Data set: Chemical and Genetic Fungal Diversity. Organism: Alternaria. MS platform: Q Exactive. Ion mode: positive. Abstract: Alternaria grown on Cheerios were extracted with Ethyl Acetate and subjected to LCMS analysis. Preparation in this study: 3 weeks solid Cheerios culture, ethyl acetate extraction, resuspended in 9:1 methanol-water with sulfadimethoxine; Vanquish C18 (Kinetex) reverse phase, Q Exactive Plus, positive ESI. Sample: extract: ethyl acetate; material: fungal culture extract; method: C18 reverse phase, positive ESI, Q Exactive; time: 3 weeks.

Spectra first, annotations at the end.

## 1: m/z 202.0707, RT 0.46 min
57.0702 3% [C4H9+ loss of C4H3NO5]
60.0447 19% [C2H6NO+ loss of C6H6O4]
62.0603 14% [C2H8NO+ loss of C6H4O4]
68.0496 5% [C4H6N+ loss of C4H6O5]
72.0445 11% [C3H6NO+ loss of C5H6O4]
81.0336 4% [C5H5O+ loss of C3H7NO4]
81.0701 4% [C6H9+ loss of C2H3NO5]
84.0445 5% [C4H6NO+ loss of C4H6O4]
85.0648 3% [C5H9O+ loss of C3H3NO4]
86.0965 53% [C5H12N+ loss of C3O5]
88.0393 4% [C3H6NO2+ loss of C5H6O3]
93.0701 3% [C7H9+ loss of CH3NO5]
95.0857 3% [C7H11+ loss of CHNO5]
96.0445 23% [C5H6NO+ loss of C3H6O4]
97.0286 5% [C5H5O2+ loss of C3H7NO3]
98.0602 14% [C5H8NO+ loss of C3H4O4]
102.0551 5% [C4H8NO2+ loss of C4H4O3]
102.0915 41% [C5H12NO+ loss of C3O4]
112.0395 16% [C5H6NO2+ loss of C3H6O3]
113.0234 17% [C5H5O3+ loss of C3H7NO2]
114.0551 29% [C5H8NO2+ loss of C3H4O3]
124.0395 20% [C6H6NO2+ loss of C2H6O3]
125.0235 20% [C6H5O3+ loss of C2H7NO2]
137.0963 3%
138.0551 4% [C7H8NO2+ loss of CH2O2 + H2O]
139.0734 4%
142.0501 54% [C6H8NO3+ loss of C2H4O2]
143.0343 4% [C6H7O4+ loss of C2H5NO]
144.0810 5%
155.0815 4%
160.0606 21% [C6H10NO4+ loss of C2H2O]
165.0912 7%
183.1015 5%
183.9928 9%
184.0606 4% [C8H10NO4+ loss of H2O]
202.0703 100% [precursor]
## 2: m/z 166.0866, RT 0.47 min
84.9598 11%
102.9704 3%
103.0543 2%
120.0809 100% [C8H10N+ loss of CH2O2]
121.0842 6%
131.0493 4%
149.0598 2%
166.0865 7% [precursor]
## 3: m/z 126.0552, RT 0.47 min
53.0390 1% [C4H5+ loss of C2H3NO2]
55.0182 1% [C3H3O+ loss of C3H5NO]
55.0546 1% [C4H7+ loss of C2HNO2]
56.0499 3% [C3H6N+ loss of C3H2O2]
57.0339 1% [C3H5O+ loss of C3H3NO]
67.0544 1% [C5H7+ loss of CHNO2]
71.0493 1% [C4H7O+ loss of C2HNO]
79.0544 1%
80.0496 1% [C5H6N+ loss of CH2O2]
81.0336 3% [C5H5O+ loss of CH3NO]
81.0700 3%
83.0490 1% [C5H7O+ loss of HNCO]
84.0445 2% [C4H6NO+ loss of C2H2O]
84.9598 4%
85.0285 1% [C4H5O2+ loss of C2H3N]
85.0512 1%
85.0650 1%
98.0602 8% [C5H8NO+ loss of CO]
99.0442 3% [C5H7O2+ loss of HCN]
102.9704 1%
108.0446 1% [C6H6NO+ loss of H2O]
109.0285 3% [C6H5O2+ loss of NH3]
109.0397 1%
109.0648 1%
109.1012 1%
110.0238 2% [C5H4NO2+ loss of CH4]
111.0317 1% [C5H5NO2+•]
126.0551 100% [precursor]
## 4: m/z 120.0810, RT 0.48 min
65.0388 6% [C5H5+ loss of C3H5N]
79.0543 2% [C6H7+ loss of C2H3N]
91.0543 5% [C7H7+ loss of CH3N]
92.0496 47% [C6H6N+ loss of C2H4]
93.0529 2%
93.0700 10% [C7H9+ loss of HCN]
103.0543 17% [C8H7+ loss of NH3]
110.0602 1%
120.0809 100% [precursor]
## 5: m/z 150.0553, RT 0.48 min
55.0182 1% [C3H3O+ loss of C5H5NO]
67.0544 6% [C5H7+ loss of C3HNO2]
69.0701 2%
79.0543 4% [C6H7+ loss of C2HNO2]
81.0336 2% [C5H5O+ loss of C3H3NO]
81.0700 4%
82.0652 1%
84.0445 1% [C4H6NO+ loss of C4H2O]
84.0557 2%
87.0441 2%
89.0598 3%
91.0543 2% [C7H7+ loss of CHNO2]
93.0700 5%
94.0652 18% [C6H8N+ loss of C2O2]
95.0492 4% [C6H7O+ loss of C2HNO]
95.0855 3%
103.0543 3%
105.0336 4% [C7H5O+ loss of CH3NO]
105.0700 5%
106.0652 7% [C7H8N+ loss of CO2]
107.0493 2% [C7H7O+ loss of HNCO]
107.0856 5%
109.0650 2%
116.0122 1%
121.0285 1% [C7H5O2+ loss of CH3N]
121.0649 3%
121.1014 1%
122.0601 17% [C7H8NO+ loss of CO]
123.0441 2% [C7H7O2+ loss of HCN]
123.0553 1%
123.0806 4%
128.0193 2%
131.0493 2%
133.0651 3%
133.1014 2%
150.0550 100% [precursor]
## 6: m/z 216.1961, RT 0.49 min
55.0546 1%
57.0701 1%
70.0652 1%
72.0809 17% [C4H10N+ loss of C8H16O2]
76.0758 22% [C3H10NO+ loss of C9H16O]
84.0808 1%
85.0648 2% [C5H9O+ loss of C7H17NO]
116.0708 6% [C5H10NO2+ loss of C7H16]
116.1071 39% [C6H14NO+ loss of C6H12O]
117.0742 1%
117.1104 1%
119.0605 1%
123.1169 2% [C9H15+ loss of C3H11NO2]
139.0729 3%
151.0729 1%
160.1333 1%
198.1122 1%
216.1959 100% [precursor]
## 7: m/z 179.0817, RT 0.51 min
56.0498 4% [C3H6N+ loss of C6H5NO2]
56.9652 5%
57.0702 8%
58.0655 11% [C3H8N+ loss of C6H3NO2]
68.0497 83% [C4H6N+ loss of C5H5NO2]
81.0700 5% [C6H9+ loss of C3H2N2O2]
84.0445 88% [C4H6NO+ loss of C5H5NO]
91.0543 8% [C7H7+ loss of C2H4N2O2]
95.0492 7% [C6H7O+ loss of C3H4N2O]
95.0857 4% [C7H11+ loss of C2N2O2]
105.0700 8% [C8H9+ loss of CH2N2O2]
107.0493 6% [C7H7O+ loss of C2H4N2O]
112.0394 9% [C5H6NO2+ loss of C4H5N]
119.0493 25% [C8H7O+ loss of CH4N2O]
119.0857 4%
120.0213 4%
120.0446 23% [C7H6NO+ loss of C2H5NO]
121.0649 4% [C8H9O+ loss of CH2N2O]
123.0442 22% [C7H7O2+ loss of C2H4N2]
123.0916 5% [C7H11N2+ loss of C2O2]
124.0395 5% [C6H6NO2+ loss of C3H5N]
133.0650 14%
133.1013 5%
135.0443 4% [C8H7O2+ loss of CH4N2]
136.0759 6% [C8H10NO+ loss of HNCO]
137.0598 4% [C8H9O2+ loss of CH2N2]
138.0552 6% [C7H8NO2+ loss of C2H3N]
138.0915 6%
150.0914 4%
151.0867 58% [C8H11N2O+ loss of CO]
157.0574 5%
161.0598 12%
161.1326 4%
162.0542 5% [C9H8NO2+ loss of NH3]
162.0913 15%
179.0820 100% [precursor]
## 8: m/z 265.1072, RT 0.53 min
55.0546 3%
57.0703 4%
67.0544 6% [C5H7+ loss of C9H10O5]
69.0700 8% [C5H9+ loss of C9H8O5]
71.0857 3%
81.0700 11% [C6H9+ loss of C8H8O5]
83.0492 5% [C5H7O+ loss of C9H10O4]
83.0856 8% [C6H11+ loss of C8H6O5]
93.0700 5% [C7H9+ loss of C7H8O5]
95.0856 13% [C7H11+ loss of C7H6O5]
97.0285 5% [C5H5O2+ loss of C9H12O3]
97.1013 7% [C7H13+ loss of C7H4O5]
99.0442 4%
107.0855 4% [C8H11+ loss of C6H6O5]
109.1013 9% [C8H13+ loss of C6H4O5]
111.0807 3%
111.1169 3%
120.0574 5%
121.1012 7%
123.1168 5%
135.1170 6% [C10H15+ loss of C4H2O5]
139.0391 21% [C7H7O3+ loss of C7H10O2]
139.0755 8% [C8H11O2+ loss of C6H6O3]
149.0324 3%
149.1326 5% [C11H17+ loss of C3O5]
163.1483 3%
167.0704 9% [C9H11O3+ loss of C5H6O2]
168.0782 100% [C9H12O3+•]
169.0816 5%
203.1069 20% [C13H15O2+ loss of CH2O3]
219.0650 3%
246.2301 4%
247.0966 6% [C14H15O4+ loss of H2O]
247.1695 2%
247.2424 10%
265.1068 81% [precursor]
## 9: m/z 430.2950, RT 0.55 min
81.0700 4% [C6H9+]
95.0857 4% [C7H11+]
97.0649 7% [C6H9O+]
105.0699 5% [C8H9+]
109.1014 4% [C8H13+]
119.0857 4% [C9H11+]
143.0854 4% [C11H11+]
147.1166 4% [C11H15+]
151.0730 5%
161.1326 12% [C12H17+]
163.1481 8% [C12H19+]
170.1178 28% [C9H16NO2+ (piece *c1c(O)c(C(C)CC)n(C)c1O)]
171.1177 4% [C13H15+]
182.1179 24% [C10H16NO2+]
196.0968 7% [C10H14NO3+ (piece *C(=O)c1c(O)c(C(C)CC)n(C)c1O)]
196.1332 6% [C11H18NO2+]
213.1644 4% [C16H21+]
214.1075 100% [C10H16NO4+]
215.1102 7%
216.1236 6%
224.1649 5% [C13H22NO2+]
225.1644 5% [C17H21+]
243.1749 4% [C17H23O+ loss of C9H17NO3]
253.1953 4%
269.1902 4%
271.2063 10%
316.2272 4% [C20H30NO2+ loss of C6H10O2]
340.2275 10% [C22H30NO2+ loss of C4H10O2]
355.2147 4%
358.2388 10% [C22H32NO3+ (piece *C1C=CC2CC(C)CC(C)C2C1C(=O)c1c(O)c(C(C)CC)n(C)c1O)]
388.2851 5% [C24H38NO3+ loss of C2H2O]
394.2735 15% [C26H36NO2+ loss of 2 H2O]
399.1605 9%
412.2850 58% [C26H38NO3+ loss of H2O]
413.2875 10%
430.2951 13% [precursor]
## 10: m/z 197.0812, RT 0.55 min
57.0702 6% [C4H9+ loss of C6H4O4]
81.0699 12% [C6H9+ loss of C4H4O4]
83.0128 9% [C4H3O2+ loss of C6H10O2]
86.0964 6%
93.0699 4% [C7H9+ loss of C3H4O4]
97.0284 12% [C5H5O2+ loss of C5H8O2]
97.0648 3%
100.0393 10%
109.0648 13% [C7H9O+ loss of C3H4O3]
111.0805 15% [C7H11O+ loss of C3H2O3]
114.0551 4%
115.0390 16% [C5H7O3+ loss of C5H6O]
124.0394 6%
125.0234 52% [C6H5O3+ loss of C4H8O]
125.0597 32% [C7H9O2+ loss of C3H4O2]
125.0961 5% [C8H13O+ loss of C2O3]
126.0549 4%
127.0390 5% [C6H7O3+ loss of C4H6O]
133.0651 4%
135.0805 9% [C9H11O+ loss of CH2O3]
137.0598 32% [C8H9O2+ loss of C2H4O2]
138.0914 8%
139.0390 36% [C7H7O3+ loss of C3H6O]
139.0753 25% [C8H11O2+ loss of C2H2O2]
142.0499 45%
143.0340 4% [C6H7O4+ loss of C4H6]
151.0757 4% [C9H11O2+ loss of CH2O2]
152.1070 3%
153.0910 100% [C9H13O2+ loss of CO2]
156.1019 11%
163.0755 5%
171.1015 8%
178.0863 6%
180.1019 29%
181.0859 48%
197.0809 43% [precursor]
## 11: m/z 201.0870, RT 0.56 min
55.0182 3%
57.0702 6% [C4H9+ loss of C4H4N2O4]
79.0544 6% [C6H7+ loss of C2H6N2O4]
81.0700 4%
86.0601 7% [C4H8NO+ loss of C4H5NO3]
86.0965 4%
93.0700 5% [C7H9+ loss of CH4N2O4]
95.0856 4% [C7H11+ loss of CH2N2O4]
101.0599 5% [C5H9O2+ loss of C3H4N2O2]
102.0915 5% [C5H12NO+ loss of C3HNO3]
119.0857 5%
121.1013 4%
127.0282 4%
127.0866 7% [C6H11N2O+ loss of C2H2O3]
131.9745 4%
137.0962 6%
139.0734 9%
139.0868 26% [C7H11N2O+ loss of CH2O3]
140.0707 23% [C7H10NO2+ loss of CH3NO2]
141.0438 3%
144.0546 4%
147.0807 3%
148.0520 5%
153.0912 3%
155.0817 100% [C7H11N2O2+ loss of CH2O2]
156.0851 4%
157.0575 11%
157.0970 7% [C7H13N2O2+ loss of CO2]
158.0814 4%
159.9699 3%
165.0914 12%
177.9799 3%
183.0769 80% [C8H11N2O3+ loss of H2O]
183.1021 6%
184.0799 5%
201.0885 6% [precursor]
## 12: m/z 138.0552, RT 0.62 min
53.0390 3%
55.0183 2%
55.0547 2%
56.9652 6%
67.0545 5% [C5H7+ loss of C2HNO2]
79.0543 6% [C6H7+ loss of CHNO2]
81.0337 3%
81.0701 5%
83.0493 10% [C5H7O+ loss of C2HNO]
91.0543 4%
92.0496 3%
93.0700 10%
94.0653 13% [C6H8N+ loss of CO2]
95.0492 7% [C6H7O+ loss of HNCO]
95.0856 4%
96.0447 3%
97.0286 2%
97.0650 8%
109.0286 7% [C6H5O2+ loss of CH3N]
109.0649 3%
109.0761 2%
110.0603 6% [C6H8NO+ loss of CO]
111.0442 11% [C6H7O2+ loss of HCN]
111.0555 6%
111.0806 3%
120.0446 100% [C7H6NO+ loss of H2O]
121.0286 6% [C7H5O2+ loss of NH3]
121.0478 5%
121.0651 3%
121.0762 8%
127.0392 5%
138.0552 92% [precursor]
## 13: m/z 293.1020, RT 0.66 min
69.0336 3%
81.0336 2%
81.0701 2%
136.0620 43%
197.0600 3%
198.0679 3%
201.0913 6% [C13H13O2+ loss of C2H4O4]
203.1068 3%
211.0756 3%
213.0910 6% [C14H13O2+ loss of CH4O4]
225.0555 2%
229.0863 23% [C14H13O3+ loss of CH2O2 + H2O]
231.1018 4% [C14H15O3+ loss of CH2O3]
239.0702 6% [C15H11O3+ loss of 3 H2O]
243.0651 2%
247.0960 2%
257.0810 100% [C15H13O4+ loss of 2 H2O]
258.0844 8%
270.0426 3%
275.0916 31% [C15H15O5+ loss of H2O]
275.2006 2%
276.0945 3%
288.0533 4%
293.1016 9% [precursor]
## 14: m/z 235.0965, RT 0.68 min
57.0703 4%
74.0602 11%
75.0636 4%
81.0700 6% [C6H9+ loss of C7H6O4]
93.0701 4%
95.0857 7% [C7H11+ loss of C6H4O4]
105.0699 4%
109.0285 6% [C6H5O2+ loss of C7H10O2]
119.0857 5% [C9H11+ loss of C4H4O4]
121.1014 4%
125.0599 6% [C7H9O2+ loss of C6H6O2]
147.1169 5% [C11H15+ loss of C2O4]
151.0392 6% [C8H7O3+ loss of C5H8O]
157.1015 5% [C12H13+ loss of CH2O4]
159.1169 4%
161.0603 4%
161.0963 19% [C11H13O+ loss of C2H2O3]
172.0970 21%
174.0677 10% [C11H10O2+•]
175.0755 35% [C11H11O2+ loss of C2H4O2]
175.1111 5%
179.1071 5% [C11H15O2+ loss of C2O2]
185.0603 14% [C12H9O2+ loss of CH6O2]
189.0912 37% [C12H13O2+ loss of CH2O2]
189.1272 4%
191.0704 25% [C11H11O3+ loss of C2H4O]
193.0497 10% [C10H9O4+ loss of C3H6]
193.9305 6%
194.0824 4%
195.1132 11%
207.0652 11% [C11H11O4+ loss of C2H4]
211.9414 7%
217.0505 8%
217.0860 100% [C13H13O3+ loss of H2O]
218.0900 8%
235.0970 64% [precursor]
## 15: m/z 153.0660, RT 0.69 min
55.0182 2%
56.9651 2%
66.0340 2%
67.0544 3%
69.0700 3%
79.0543 6% [C6H7+ loss of CH2N2O2]
81.0699 3%
83.0492 10% [C5H7O+ loss of C2H2N2O]
93.0700 7%
97.0285 3%
97.0649 3%
100.0757 2%
107.0494 3%
107.0604 3%
107.0856 7%
109.0762 59% [C6H9N2+ loss of CO2]
110.0601 28% [C6H8NO+ loss of HNCO]
111.0442 6% [C6H7O2+ loss of CH2N2]
111.0635 4%
111.0805 6%
111.9685 4%
125.0710 100% [C6H9N2O+ loss of CO]
125.0958 5%
126.0747 4%
126.0913 3%
129.9788 2%
130.9821 3%
135.0441 3%
135.0554 4%
135.0806 7%
136.0395 49% [C7H6NO2+ loss of NH3]
137.0429 2%
153.0657 78% [precursor]
## 16: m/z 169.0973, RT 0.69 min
67.0544 4%
69.0701 5% [C5H9+ loss of C3H4N2O2]
70.0653 7% [C4H8N+ loss of C4H5NO2]
79.0544 5% [C6H7+ loss of C2H6N2O2]
81.0699 6% [C6H9+ loss of C2H4N2O2]
85.0285 16% [C4H5O2+ loss of C4H8N2]
95.0492 5% [C6H7O+ loss of C2H6N2O]
95.0857 5% [C7H11+ loss of CH2N2O2]
97.0649 8% [C6H9O+ loss of C2H4N2O]
108.0683 5%
109.0285 6% [C6H5O2+ loss of C2H8N2]
109.0650 4%
109.1013 4%
110.0601 7% [C6H8NO+ loss of C2H5NO]
111.0077 12%
122.0840 4%
123.0442 8% [C7H7O2+ loss of CH6N2]
123.0805 6%
123.1169 4%
124.0758 8% [C7H10NO+ loss of CH3NO]
125.0599 5% [C7H9O2+ loss of CH4N2]
126.0551 4%
127.0391 51%
128.9509 8%
133.0761 100% [C8H9N2+ loss of 2 H2O]
133.1007 5%
134.0798 5%
141.0548 8%
146.9615 10%
150.0550 3%
151.0396 4%
151.0749 8%
151.0865 52% [C8H11N2O+ loss of H2O]
151.1116 4%
152.0706 12% [C8H10NO2+ loss of NH3]
169.0974 39% [precursor]
## 17: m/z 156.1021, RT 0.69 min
55.0546 15% [C4H7+ loss of C4H7NO2]
56.9651 17%
58.0655 46%
67.0544 45% [C5H7+ loss of C3H7NO2]
69.0700 28% [C5H9+ loss of C3H5NO2]
81.0336 29% [C5H5O+ loss of C3H9NO]
81.0700 17% [C6H9+ loss of C2H5NO2]
82.0369 14%
83.0492 16% [C5H7O+ loss of C3H7NO]
83.0856 25% [C6H11+ loss of C2H3NO2]
84.0808 9%
86.0965 24%
93.0700 17% [C7H9+ loss of CH5NO2]
95.0492 11% [C6H7O+ loss of C2H7NO]
95.0856 16% [C7H11+ loss of CH3NO2]
96.0444 17%
97.0286 19% [C5H5O2+ loss of C3H9N]
97.0649 33% [C6H9O+ loss of C2H5NO]
99.0553 9%
109.0285 45%
109.0649 10% [C7H9O+ loss of CH5NO]
109.1013 24%
110.0319 30%
111.0442 14% [C6H7O2+ loss of C2H7N]
111.0805 26% [C7H11O+ loss of CH3NO]
113.9638 13%
114.0551 11%
115.9642 16%
127.0391 9%
127.0867 30%
128.1071 100%
138.0550 22%
138.0913 15%
139.0392 16%
139.0755 19% [C8H11O2+ loss of NH3]
156.1020 86% [precursor]
## 18: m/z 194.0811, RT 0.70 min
67.0179 5% [C4H3O+ loss of C6H9NO2]
67.0544 4% [C5H7+ loss of C5H5NO3]
69.0701 6% [C5H9+ loss of C5H3NO3]
70.0653 57% [C4H8N+ loss of C6H4O3]
71.0685 4%
79.0543 4%
81.0336 6% [C5H5O+ loss of C5H7NO2]
81.0700 37% [C6H9+ loss of C4H3NO3]
91.0541 3%
93.0700 3%
95.0856 6% [C7H11+ loss of C3HNO3]
98.0601 15% [C5H8NO+ loss of C5H4O2]
105.0700 7% [C8H9+ loss of C2H3NO3]
107.0857 3%
109.0285 5% [C6H5O2+ loss of C4H7NO]
109.0649 39% [C7H9O+ loss of C3H3NO2]
112.0757 10% [C6H10NO+ loss of C4H2O2]
113.9638 14%
119.0493 3%
122.0965 11% [C8H12N+ loss of C2O3]
123.0805 4% [C8H11O+ loss of C2HNO2]
128.0343 5% [C5H6NO3+ loss of C5H6]
131.9744 6%
133.0650 12% [C9H9O+ loss of CH3NO2]
136.0394 5% [C7H6NO2+ loss of C3H6O]
137.0599 100% [C8H9O2+ loss of C2H3NO]
140.0343 8% [C6H6NO3+ loss of C4H6]
150.0914 18% [C9H12NO+ loss of CO2]
151.0756 13% [C9H11O2+ loss of HNCO]
153.0909 4%
154.0499 6% [C7H8NO3+ loss of C3H4]
154.0861 6%
156.1023 3%
165.0887 5%
178.0863 71%
179.0693 7%

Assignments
1 (202.0707): Tentative composition C8H12NO5+.
2 (166.0866): The ion is C9H12NO2+. Class: Carboxylic acids and derivatives.
3 (126.0552): The ion is C6H8NO2+.
4 (120.0810): The ion is C8H10N+. Possibly formed in the source.
5 (150.0553): The ion is C8H8NO2+.
6 (216.1961): Likely formula C12H25NO2 ([M+H]+, ion C12H26NO2+).
Candidates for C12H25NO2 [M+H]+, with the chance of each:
1-(2-hydroxypropyl)-2,2,6,6-tetramethylpiperidin-4-ol, CC(O)CN1C(C)(C)CC(O)CC1(C)C (30%)
1-(3-hydroxypropyl)-2,2,6,6-tetramethylpiperidin-4-ol, CC1(C)CC(O)CC(C)(C)N1CCCO (in silico) (8%)
1-(2-methoxyethyl)-2,2,6,6-tetramethylpiperidin-4-ol, COCCN1C(C)(C)CC(O)CC1(C)C (4%)
other (58%)
7 (179.0817): Tentative composition C9H11N2O2+.
8 (265.1072): The ion is C14H17O5+.
9 (430.2950): C26H39NO4, [M+H]+, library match (level 2). SMILES C1(C2(C)OC2C)C=CC2CC(C)CC(C)C2C1C(=O)c1c(O)c(C(C)CC)n(C)c1O
10 (197.0812): The ion is C10H13O4+.
11 (201.0870): Likely formula C8H12N2O4 ([M+H]+, ion C8H13N2O4+).
12 (138.0552): The ion is C7H8NO2+.
13 (293.1020): Best structure, with high confidence: Altenuene, COc1cc(O)c2c(c1)C1=CC(O)C(O)CC1(C)OC2=O (C15H16O6, [M+H]+).
Candidates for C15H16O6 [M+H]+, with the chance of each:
Altenuene, COc1cc(O)c2c(c1)C1=CC(O)C(O)CC1(C)OC2=O (91%)
other (9%)
14 (235.0965): Likely formula C13H14O4 ([M+H]+, ion C13H15O4+).
15 (153.0660): Likely formula C7H8N2O2 ([M+H]+, ion C7H9N2O2+).
16 (169.0973): The ion is C8H13N2O2+.
17 (156.1021): The ion is C8H14NO2+.
18 (194.0811): The ion is C10H12NO3+.
